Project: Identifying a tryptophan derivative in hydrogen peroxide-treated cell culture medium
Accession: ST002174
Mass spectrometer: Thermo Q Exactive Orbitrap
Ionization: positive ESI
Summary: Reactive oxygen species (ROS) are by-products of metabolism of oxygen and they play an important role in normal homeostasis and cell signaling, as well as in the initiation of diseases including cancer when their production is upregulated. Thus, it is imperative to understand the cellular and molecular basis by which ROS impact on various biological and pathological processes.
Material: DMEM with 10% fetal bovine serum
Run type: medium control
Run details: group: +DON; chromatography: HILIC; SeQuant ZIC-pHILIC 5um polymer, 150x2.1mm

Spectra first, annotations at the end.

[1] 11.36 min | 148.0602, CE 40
{"mz_values": [84.045, 102.055, 130.050, 56.050, 85.042, 148.061], "intensity_values": [999, 254, 226, 114, 90, 70], "annotation": ["C4H6NO+ (CH2O2 + H2O lost)", "C4H8NO2+ (CH2O2 lost)", "C5H8NO3+ (H2O lost)", "C3H6N+ (C2H4O4 lost)", "", "precursor"]}
[2] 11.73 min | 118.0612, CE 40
{"mz_values": [76.040, 72.056, 118.061, 101.035, 73.040, 89.068, 55.030, 82.024, 72.920], "intensity_values": [999, 912, 653, 358, 326, 183, 141, 129, 119], "annotation": ["C2H6NO2+ (CH2N2 lost)", "", "precursor", "C3H5N2O2+ (NH3 lost)", "C2H5N2O+ (CH3NO lost)", "", "C2H3N2+ (CH5NO2 lost)", "", ""]}
[3] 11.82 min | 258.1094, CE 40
{"mz_values": [104.107, 218.124, 258.109, 72.022], "intensity_values": [999, 787, 288, 127], "annotation": ["C5H14NO+", "", "precursor", ""]}
[4] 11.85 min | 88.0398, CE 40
{"mz_values": [88.040, 70.029, 59.060, 70.066, 86.122], "intensity_values": [999, 348, 123, 114, 93], "annotation": ["precursor", "C3H4NO+ (H2O lost)", "", "", ""]}
[5] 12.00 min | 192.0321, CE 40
{"mz_values": [146.027, 100.022, 133.843, 92.886], "intensity_values": [999, 302, 277, 251], "annotation": ["C5H8NO2S+ (CH2O2 lost)", "C4H6NS+ (C2H4O4 lost)", "", ""]}

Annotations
1 (148.0602): Putatively glutamic acid (C5H9NO4, [M+H]+): NC(CCC(=O)O)C(=O)O. Belongs to Carboxylic acids and derivatives.
2 (118.0612): C3H8N3O2+; most likely C3H7N3O2 as [M+H]+. No structure assigned. Class: Carboxylic acids and derivatives.
3 (258.1094): The ion is C8H21NO6P+. Class: Glycerophospholipids.
4 (88.0398): The ion is C3H6NO2+.
5 (192.0321): The ion is C6H10NO4S+. Class: Carboxylic acids and derivatives.
Structure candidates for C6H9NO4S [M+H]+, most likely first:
- 2-methyl-1,3-thiazolidine-2,4-dicarboxylic acid, CC1(C(=O)O)NC(C(=O)O)CS1, p=0.23
- thiomorpholine-3,5-dicarboxylic acid, O=C(O)C1CSCC(C(=O)O)N1, p=0.06
- none of these, p=0.71
